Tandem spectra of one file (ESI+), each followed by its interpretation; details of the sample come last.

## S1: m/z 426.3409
* 57.0699:33 "C4H9+"
* 71.0845:22 "C5H11+"
* 85.0996:14 "C6H13+"
* 87.0445:17 "C4H7O2+"
* 89.0585:100 "C4H9O2+"
* 90.0630:9
* 124.0716:5
* 133.0889:36
* 134.0903:5
* 171.1761:6
* 172.9497:12
* 195.1196:8
* 215.2014:8 "C13H27O2+"
* 238.1530:5
* 239.1439:6
* 258.9865:9
* 259.0012:7
* 259.2303:5
* 283.1708:5
* 283.1873:7
* 409.3110:7 "C21H45O7+"
* 410.3143:7
Annotation: The ion is C21H48NO7+. Likely class: Organooxygen compounds. RT = 136 s

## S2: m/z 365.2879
* 57.0698:9 "C4H9+"
* 71.0859:29 "C5H11+"
* 73.0637:10
* 85.0995:15 "C6H13+"
* 86.1044:4
* 89.0585:57 "C4H9O2+"
* 117.0922:6 "C6H13O2+"
* 127.1467:6 "C9H19+"
* 133.0853:100 "C6H13O3+"
* 134.0873:4
* 171.1711:4
* 177.1114:25 "C8H17O4+"
* 195.1237:5 "C8H19O5+"
* 215.1964:12
* 216.2023:3
* 221.1418:7
* 239.1495:37 "C10H23O6+"
* 240.1507:4
* 259.2216:4
* 321.2575:5
* 348.2294:4
* 365.2909:84 "precursor"
Annotation: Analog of Laureth-5 (CCCCCCCCCCCCOCCOCCOCCOCCOCCO); mass difference -42.0470, -C3H6. (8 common, 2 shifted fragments) Likely C19H40O6, observed as [M+H]+. Probably C3H6 fewer (shorter chain); the site is not known. The formula is firmer than the structure. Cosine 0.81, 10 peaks. RT = 136 s

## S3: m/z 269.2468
* 55.0545:35 "C4H7+"
* 57.0324:3
* 57.0696:100 "C4H9+"
* 58.0741:8
* 67.0532:30 "C5H7+"
* 69.0689:23 "C5H9+"
* 71.0485:4
* 71.0850:11 "C5H11+"
* 78.0387:5
* 79.0532:4 "C6H7+"
* 81.0686:14 "C6H9+"
* 83.0490:13 "C5H7O+"
* 85.1010:4 "C6H13+"
* 95.0823:4
* 98.0675:2
* 105.0705:3
Annotation: The ion is C17H33O2+. RT = 146 s

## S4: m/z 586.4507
* 57.0697:19 "C4H9+"
* 71.0850:18 "C5H11+"
* 73.0644:10 "C4H9O+"
* 85.1020:21 "C6H13+"
* 89.0600:100 "C4H9O2+"
* 90.0612:8
* 117.0898:23 "C6H13O2+"
* 133.0861:62 "C6H13O3+"
* 134.0909:14
* 155.1795:13 "C11H23+"
* 177.1112:39 "C8H17O4+"
* 178.1141:11
* 199.2100:12
* 221.1363:10 "C10H21O5+"
* 243.2316:19 "C15H31O2+"
* 265.1633:9 "C12H25O6+"
* 287.2610:8
* 309.1842:6
* 415.2562:14 "C18H39O10+"
* 569.4237:48 "C29H61O10+"
* 570.4248:20
* 586.4507:26 "precursor"
Annotation: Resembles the [M+NH4]+ spectrum of Polidocanol (CCCCCCCCCCCCOCCOCCOCCOCCOCCOCCOCCOCCOCCO, m/z 600.4681); the precursor differs by -CH2. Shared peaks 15, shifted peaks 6. Formula C29H60O10, [M+NH4]+. The formula is firmer than the structure. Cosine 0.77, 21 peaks. RT = 148 s

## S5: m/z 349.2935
* 57.0698:12 "C4H9+"
* 71.0860:15 "C5H11+"
* 74.0656:3
* 85.1015:13 "C6H13+"
* 89.0601:73
* 91.0754:4
* 97.1050:3
* 99.1174:6 "C7H15+"
* 107.0712:10 "C4H11O3+"
* 133.0861:57
* 134.0886:7
* 135.0992:4
* 151.0976:4 "C6H15O4+"
* 155.1811:4
* 177.1107:12
* 179.1090:3
* 193.0830:2
* 195.1225:64 "C8H19O5+"
* 196.1281:8
* 197.1258:7
* 243.2350:11
* 349.2956:100 "precursor"
Annotation: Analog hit: 3,6,9,12-Tetraoxatetracosan-1-ol | CCCCCCCCCCCCOCCOCCOCCOCCO | [M+H]+ | delta -14.0157 | -CH2. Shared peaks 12, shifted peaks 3. That gives C19H40O5 ([M+H]+). Treat the relationship as a lead only. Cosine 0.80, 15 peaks. RT = 152 s

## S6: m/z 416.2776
* 85.0644:3
* 107.0832:2
* 119.0832:2
* 161.1317:4 "C12H17+"
* 169.0712:3
* 182.0848:3
* 183.0915:3
* 196.0928:3
* 208.0955:3
* 224.1250:5
* 236.1350:3
* 250.1400:4
* 278.1747:2
* 332.2183:10 "C20H30NO3+"
* 398.2694:87 "C25H36NO3+"
* 399.2744:21
* 400.2752:7
* 416.2804:100 "precursor"
Annotation: Likely formula C25H37NO4 ([M+H]+, ion C25H38NO4+). Likely class: Prenol lipids. RT = 159 s.
Chance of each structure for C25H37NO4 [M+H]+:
  Piericidin-A1-CD, CC=C(C)C(O)C(C)C=C(C)C=CCC(C)=CCc1[nH]c(OC)c(OC)c(=O)c1C: 21%
  CC=C(C)C(O)C(C)C=CC(C)=CCC(C)=CCc1[nH]c(OC)c(OC)c(=O)c1C: 13%
  COc1[nH]c(CC=C(C)CC=CC(C)=CC(C)C=C(C)C(C)O)c(C)c(=O)c1OC: 13%
  none of these: 53%

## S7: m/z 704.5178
* 57.0698:100 "C4H9+"
* 67.0546:44 "C5H7+"
* 69.0693:29 "C5H9+"
* 81.0695:35 "C6H9+"
* 83.0854:38 "C6H11+"
* 85.1009:61 "C6H13+"
* 95.0839:98 "C7H11+"
* 107.0854:20 "C8H11+"
* 109.0995:44 "C8H13+"
* 110.1029:17
* 121.0995:50 "C9H13+"
* 123.1157:18 "C9H15+"
* 124.1175:13
* 125.1300:19
* 135.1169:18 "C10H15+"
* 137.1312:16 "C10H17+"
* 140.1112:22
* 151.1445:18
* 239.2325:32
* 282.2756:23 "C18H36NO+"
* 563.5025:77 "C36H67O4+"
* 564.5074:51 "C32H71NO4P+"
Annotation: PE 33:1, C38H74NO8P, [M+H]+; phosphatidylethanolamine by its class-specific fragments. Sum composition; the individual chains are not resolved. RT = 167 s

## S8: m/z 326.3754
* 57.0697:77 "C4H9+"
* 58.0655:68 "C3H8N+"
* 71.0839:6 "C5H11+"
* 74.0960:5 "C4H12N+"
* 100.1107:6 "C6H14N+"
* 109.0990:9
* 121.1003:3
* 146.9567:4
* 184.2070:3
* 186.2211:100 "C12H28N+"
* 187.2197:27
* 187.8146:2
* 244.2267:2
* 319.8363:9
* 326.3762:35 "precursor"
Annotation: [M]+ of C22H48N: Didecyl-dimethylammonium, CCCCCCCCCC[N+](C)(C)CCCCCCCCCC, or an isomer much like it. Likely class: Organonitrogen compounds. RT = 199 s.
Chance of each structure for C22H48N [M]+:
  Didecyl-dimethylammonium, CCCCCCCCCC[N+](C)(C)CCCCCCCCCC: 95%
  none of these: 5%

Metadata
Species: Antarctic bacteria
Mass spectrometer: Agilent QTOF
Medium: ISP4
Treatment: sodium nitroprusside (SNP)
Data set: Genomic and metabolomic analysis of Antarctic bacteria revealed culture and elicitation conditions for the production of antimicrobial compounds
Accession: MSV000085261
